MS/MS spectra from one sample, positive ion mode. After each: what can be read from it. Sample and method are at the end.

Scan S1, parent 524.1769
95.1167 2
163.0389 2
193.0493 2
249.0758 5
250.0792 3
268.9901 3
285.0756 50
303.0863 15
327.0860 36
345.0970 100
Ion C24H30NO12+, likely [M+NH4]+ of C24H26O12; structure open. Class: Organooxygen compounds. Retention 4.9 min.
Fragment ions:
- m/z 345.0970 C18H17O7+
- m/z 327.0860 C18H15O6+
- m/z 303.0863 C16H15O6+
- m/z 285.0756 C16H13O5+
- m/z 249.0758 C13H13O5+

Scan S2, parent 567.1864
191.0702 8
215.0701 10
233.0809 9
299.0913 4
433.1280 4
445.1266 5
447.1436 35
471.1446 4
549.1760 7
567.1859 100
Ion C30H31O11+, likely [M+H]+ of C30H30O11; structure open. Retention 4.7 min.
Fragment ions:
- m/z 567.1859 C30H31O11+ precursor
- m/z 549.1760 C30H29O10+
- m/z 471.1446 C28H23O7+
- m/z 447.1436 C26H23O7+
- m/z 445.1266 C26H21O7+
- m/z 433.1280 C25H21O7+
- m/z 299.0913 C17H15O5+
- m/z 233.0809 C13H13O4+
- m/z 215.0701 C13H11O3+
- m/z 191.0702 C11H11O3+

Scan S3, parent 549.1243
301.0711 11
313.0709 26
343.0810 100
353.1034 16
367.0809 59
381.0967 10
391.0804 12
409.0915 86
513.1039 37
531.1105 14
Ion C25H25O14+, likely [M+H]+ of C25H24O14; structure open. Retention 4.9 min.
Chance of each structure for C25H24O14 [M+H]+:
- 0.16 COc1cc(-c2cc(=O)c3c(O)c(C4OC(COC(=O)CC(=O)O)C(O)C(O)C4O)c(O)cc3o2)ccc1O (in silico)
- 0.03 COc1ccc(-c2cc(=O)c3c(O)c(C4OC(COC(=O)CC(=O)O)C(O)C(O)C4O)c(O)cc3o2)cc1O (in silico)
- 0.81 something else
Fragment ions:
- m/z 513.1039 C25H21O12+
- m/z 409.0915 C22H17O8+
- m/z 391.0804 C22H15O7+
- m/z 381.0967 C21H17O7+
- m/z 367.0809 C20H15O7+
- m/z 353.1034 C20H17O6+
- m/z 343.0810 C18H15O7+
- m/z 313.0709 C17H13O6+
- m/z 301.0711 C16H13O6+

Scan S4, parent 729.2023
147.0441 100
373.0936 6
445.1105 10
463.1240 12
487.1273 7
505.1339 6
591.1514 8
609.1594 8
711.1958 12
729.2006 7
Ion C35H37O17+, likely [M+H]+ of C35H36O17; structure open. Retention 4.9 min.
Fragment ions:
- m/z 729.2006 C35H37O17+ precursor
- m/z 711.1958 C35H35O16+
- m/z 609.1594 C31H29O13+
- m/z 591.1514 C31H27O12+
- m/z 505.1339 C24H25O12+
- m/z 487.1273 C17H27O16+
- m/z 463.1240 C22H23O11+
- m/z 373.0936 C19H17O8+
- m/z 147.0441 C9H7O2+

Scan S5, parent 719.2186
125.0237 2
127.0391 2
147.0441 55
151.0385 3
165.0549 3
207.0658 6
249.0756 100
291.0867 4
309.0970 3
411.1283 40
Ion C34H39O17+, likely [M+H]+ of C34H38O17; structure open. Retention 4.8 min.
Chance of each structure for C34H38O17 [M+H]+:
- 0.19 Aloenin B, COc1cc(-c2c(C)cc(OC3OC(CO)C(O)C(O)C3O)cc2OC2OC(CO)C(O)C(O)C2OC(=O)C=Cc2ccc(O)cc2)oc(=O)c1
- 0.81 something else
Fragment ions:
- m/z 411.1283 C19H23O10+
- m/z 291.0867 C15H15O6+
- m/z 249.0756 C13H13O5+
- m/z 207.0658 C11H11O4+
- m/z 147.0441 C9H7O2+

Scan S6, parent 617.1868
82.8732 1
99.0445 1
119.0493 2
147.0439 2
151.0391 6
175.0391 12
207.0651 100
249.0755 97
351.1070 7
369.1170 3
Ion C30H33O14+, likely [M+H]+ of C30H32O14; structure open. Class: Cinnamic acids and derivatives. Retention 4.9 min.
Chance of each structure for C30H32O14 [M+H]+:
- 0.19 COc1cc(-c2c(C)cc(O)cc2OC2OC(COC(=O)C=Cc3cc(OC)c(O)c(OC)c3)C(O)C(O)C2O)oc(=O)c1 (in silico)
- 0.81 something else
Fragment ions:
- m/z 351.1070 C17H19O8+
- m/z 249.0755 C13H13O5+
- m/z 207.0651 C11H11O4+
- m/z 175.0391 C10H7O3+
- m/z 151.0391 C8H7O3+

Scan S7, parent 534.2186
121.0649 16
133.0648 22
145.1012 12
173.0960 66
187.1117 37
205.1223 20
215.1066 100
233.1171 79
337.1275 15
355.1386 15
Ion C23H36NO13+, likely [M+NH4]+ of C23H32O13; structure open. Retention 4.9 min.
Fragment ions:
- m/z 355.1386 C17H23O8+
- m/z 337.1275 C17H21O7+
- m/z 233.1171 C14H17O3+
- m/z 215.1066 C14H15O2+
- m/z 205.1223 C13H17O2+
- m/z 187.1117 C13H15O+
- m/z 173.0960 C12H13O+
- m/z 145.1012 C11H13+
- m/z 133.0648 C9H9O+
- m/z 121.0649 C8H9O+

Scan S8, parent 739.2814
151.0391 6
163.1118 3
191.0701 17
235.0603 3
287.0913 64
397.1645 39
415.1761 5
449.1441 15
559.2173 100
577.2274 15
Ion formula probably C35H47O17+. Retention 4.7 min.
Fragment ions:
- m/z 577.2274 C29H37O12+
- m/z 559.2173 C29H35O11+
- m/z 449.1441 C22H25O10+
- m/z 415.1761 C23H27O7+
- m/z 397.1645 C23H25O6+
- m/z 287.0913 C16H15O5+
- m/z 191.0701 C11H11O3+
- m/z 151.0391 C8H7O3+

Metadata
Organism or sample type: Aloe camperi
Mass spectrometer: Orbitrap Fusion
Sample: material: leaf; setting: botanical garden, adult live plants
Project: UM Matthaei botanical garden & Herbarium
Tags: Plant peptides
Repository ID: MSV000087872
